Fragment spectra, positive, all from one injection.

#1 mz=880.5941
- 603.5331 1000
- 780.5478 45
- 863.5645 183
C45H87NO13P+; most likely C45H83O13P as [M+NH4]+. No structure assigned. RT = 358 s.
Fragment ions: 863.5645: C45H84O13P+ (NH3 lost); 603.5331: C39H71O4+

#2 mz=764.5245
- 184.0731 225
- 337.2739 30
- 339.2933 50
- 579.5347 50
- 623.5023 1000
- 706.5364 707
Ion formula C43H75NO8P+; adduct and structure open. RT = 367 s.
Fragment ions: 623.5023: C41H67O4+; 579.5347: C37H71O4+; 184.0731: C5H15NO4P+

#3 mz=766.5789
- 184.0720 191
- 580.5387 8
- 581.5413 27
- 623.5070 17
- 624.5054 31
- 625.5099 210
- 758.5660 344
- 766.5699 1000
Lipid: PC O-36:5 (C44H80NO7P, [M+H]+). RT = 381 s.
Fragment ions: 766.5699: precursor; 623.5070: C41H67O4+; 184.0720: C5H15NO4P+

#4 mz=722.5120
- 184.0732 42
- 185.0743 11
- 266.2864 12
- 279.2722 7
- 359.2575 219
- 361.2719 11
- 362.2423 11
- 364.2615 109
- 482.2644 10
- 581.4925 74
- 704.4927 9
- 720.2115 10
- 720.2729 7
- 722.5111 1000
Ion formula C41H73NO7P+; adduct and structure open. RT = 384 s.
Fragment ions: 722.5111: precursor; 581.4925: C39H65O3+; 482.2644: C25H41NO6P+; 361.2719: C23H37O3+; 359.2575: C23H35O3+; 184.0732: C5H15NO4P+

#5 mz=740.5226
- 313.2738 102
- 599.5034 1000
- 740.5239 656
Ion formula C41H75NO8P+; adduct and structure open. RT = 387 s.
Fragment ions: 740.5239: precursor; 599.5034: C39H67O4+; 313.2738: C19H37O3+

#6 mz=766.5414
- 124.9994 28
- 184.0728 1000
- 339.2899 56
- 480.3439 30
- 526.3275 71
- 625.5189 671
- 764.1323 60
Ion formula C43H77NO8P+; adduct and structure open. RT = 395 s.
Fragment ions: 625.5189: C41H69O4+; 526.3275: C28H49NO6P+; 339.2899: C21H39O3+; 184.0728: C5H15NO4P+

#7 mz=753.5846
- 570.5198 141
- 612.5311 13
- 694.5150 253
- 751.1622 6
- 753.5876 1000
Lipid SM 36:1;O2 (C41H83N2O6P, [M+Na]+); chains and positions are not fixed. RT = 400 s.
Fragment ions: 753.5876: precursor; 694.5150: C38H74NNaO6P+ (C3H9N lost); 570.5198: C36H69NNaO2+

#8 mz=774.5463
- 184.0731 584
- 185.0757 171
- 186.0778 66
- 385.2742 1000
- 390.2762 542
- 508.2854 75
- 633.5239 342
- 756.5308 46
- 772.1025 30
Ion formula C45H77NO7P+; adduct and structure open. RT = 404 s.
Fragment ions: 756.5308: C45H75NO6P+ (H2O lost); 633.5239: C43H69O3+; 508.2854: C27H43NO6P+; 390.2762: C20H41NO4P+; 385.2742: C25H37O3+; 184.0731: C5H15NO4P+

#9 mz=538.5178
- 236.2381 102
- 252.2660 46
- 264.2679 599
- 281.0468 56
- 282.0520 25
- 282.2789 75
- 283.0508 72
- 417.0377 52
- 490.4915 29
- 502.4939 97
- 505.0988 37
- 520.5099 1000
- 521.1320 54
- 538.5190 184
Level 3: Cer 18:1;O2/16:0 | C34H67NO3 | [M+H]+. Double-bond positions are not determined. RT = 414 s.
Fragment ions: 538.5190: precursor; 520.5099: C34H66NO2+ (H2O lost); 282.2789: C18H36NO+; 264.2679: C18H34N+; 236.2381: C16H30N+

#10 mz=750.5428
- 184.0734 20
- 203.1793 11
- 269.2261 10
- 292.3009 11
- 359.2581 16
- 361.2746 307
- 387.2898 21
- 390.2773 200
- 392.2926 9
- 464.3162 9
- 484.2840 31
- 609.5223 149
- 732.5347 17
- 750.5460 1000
Ion formula C43H77NO7P+; adduct and structure open. Class: Glycerophospholipids. RT = 415 s.
Fragment ions: 750.5460: precursor; 732.5347: C43H75NO6P+ (H2O lost); 484.2840: C25H43NO6P+; 387.2898: C25H39O3+; 361.2746: C23H37O3+; 359.2581: C23H35O3+; 184.0734: C5H15NO4P+

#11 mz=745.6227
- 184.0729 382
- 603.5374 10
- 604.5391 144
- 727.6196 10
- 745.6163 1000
Fragments are those of a sphingomyelin. Mass fits SM 37:1;O2, C42H85N2O6P, as [M+H]+. Sum composition; the individual chains are not resolved. RT = 416 s.
Fragment ions: 745.6163: precursor; 184.0729: C5H15NO4P+

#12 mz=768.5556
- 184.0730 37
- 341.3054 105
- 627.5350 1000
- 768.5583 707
Ion formula C43H79NO8P+; adduct and structure open. RT = 425 s.
Fragment ions: 768.5583: precursor; 627.5350: C41H71O4+; 341.3054: C21H41O3+

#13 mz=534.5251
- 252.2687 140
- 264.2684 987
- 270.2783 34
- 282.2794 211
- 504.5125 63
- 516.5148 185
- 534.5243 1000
Ion formula C35H68NO2+; adduct and structure open. Class: Sphingolipids. RT = 429 s.
Fragment ions: 534.5243: precursor; 516.5148: C35H66NO+ (H2O lost); 504.5125: C34H66NO+ (CH2O lost); 282.2794: C18H36NO+; 264.2684: C18H34N+; 252.2687: C17H34N+

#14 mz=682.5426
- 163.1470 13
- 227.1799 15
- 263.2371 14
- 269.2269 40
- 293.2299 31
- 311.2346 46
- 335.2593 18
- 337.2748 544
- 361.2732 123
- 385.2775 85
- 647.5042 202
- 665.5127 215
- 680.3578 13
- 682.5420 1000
Fragments are those of a diacylglycerol. Mass fits DG 40:8, C43H68O5, as [M+NH4]+. Sum composition; the individual chains are not resolved. RT = 430 s.
Fragment ions: 682.5420: precursor; 665.5127: C43H69O5+ (NH3 lost); 647.5042: C43H67O4+ (H2O + NH3 lost); 361.2732: C23H37O3+; 337.2748: C21H37O3+; 269.2269: C20H29+

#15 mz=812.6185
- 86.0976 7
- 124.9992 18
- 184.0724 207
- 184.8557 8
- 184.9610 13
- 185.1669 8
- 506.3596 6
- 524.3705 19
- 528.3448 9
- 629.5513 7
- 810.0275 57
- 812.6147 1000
PC 38:3, C46H86NO8P, [M+H]+; phosphatidylcholine by its class-specific fragments. RT = 433 s.
Fragment ions: 812.6147: precursor; 528.3448: C28H51NO6P+; 524.3705: C26H55NO7P+; 184.0724: C5H15NO4P+; 124.9992: C2H6O4P+

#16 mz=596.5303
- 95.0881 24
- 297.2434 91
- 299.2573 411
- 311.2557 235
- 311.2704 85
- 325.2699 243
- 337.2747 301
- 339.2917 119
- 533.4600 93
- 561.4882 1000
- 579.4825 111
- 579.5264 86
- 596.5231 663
C36H70NO5+; most likely C36H66O5 as [M+NH4]+. No structure assigned. RT = 437 s.
Fragment ions: 596.5231: precursor; 561.4882: C36H65O4+ (H2O + NH3 lost); 337.2747: C21H37O3+; 299.2573: C18H35O3+; 297.2434: C18H33O3+

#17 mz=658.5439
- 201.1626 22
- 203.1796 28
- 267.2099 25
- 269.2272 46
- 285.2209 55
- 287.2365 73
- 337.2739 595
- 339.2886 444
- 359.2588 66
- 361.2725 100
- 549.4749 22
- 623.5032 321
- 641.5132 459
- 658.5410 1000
[M+NH4]+ of DG 38:6, C41H68O5 (rule-based lipid annotation). Sum composition; the individual chains are not resolved. RT = 437 s.
Fragment ions: 658.5410: precursor; 641.5132: C41H69O5+ (NH3 lost); 623.5032: C41H67O4+ (H2O + NH3 lost); 361.2725: C23H37O3+; 359.2588: C23H35O3+; 339.2886: C21H39O3+; 337.2739: C21H37O3+; 287.2365: C20H31O+; 285.2209: C20H29O+; 269.2272: C20H29+; 267.2099: C20H27+; 203.1796: C15H23+

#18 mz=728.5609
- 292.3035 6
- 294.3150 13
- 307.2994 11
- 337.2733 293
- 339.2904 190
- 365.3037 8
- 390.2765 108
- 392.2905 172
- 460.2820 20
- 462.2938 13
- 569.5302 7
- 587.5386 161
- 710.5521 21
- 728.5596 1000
C41H79NO7P+; most likely C41H78NO7P as [M+H]+. No structure assigned. Class: Glycerophospholipids. RT = 440 s.
Fragment ions: 728.5596: precursor; 710.5521: C41H77NO6P+ (H2O lost); 587.5386: C39H71O3+; 460.2820: C23H43NO6P+; 392.2905: C20H43NO4P+; 339.2904: C21H39O3+; 337.2733: C21H37O3+; 294.3150: C20H40N+

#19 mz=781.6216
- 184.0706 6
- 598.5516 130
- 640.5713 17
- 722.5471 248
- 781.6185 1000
C43H87N2NaO6P+; most likely C43H87N2O6P as [M+Na]+. No structure assigned. Class: Sphingolipids. RT = 440 s.
Fragment ions: 781.6185: precursor; 722.5471: C40H78NNaO6P+ (C3H9N lost)

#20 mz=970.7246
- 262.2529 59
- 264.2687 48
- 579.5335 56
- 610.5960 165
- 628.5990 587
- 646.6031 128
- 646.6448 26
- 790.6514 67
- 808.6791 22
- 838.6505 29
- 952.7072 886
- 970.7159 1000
C54H100NO13+; most likely C54H99NO13 as [M+H]+. No structure assigned. RT = 441 s.
Fragment ions: 970.7159: precursor; 952.7072: C54H98NO12+ (H2O lost); 579.5335: C37H71O4+; 264.2687: C18H34N+; 262.2529: C18H32N+

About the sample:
This injection: method: positive mode QTOF; run type: pooled QC
Title: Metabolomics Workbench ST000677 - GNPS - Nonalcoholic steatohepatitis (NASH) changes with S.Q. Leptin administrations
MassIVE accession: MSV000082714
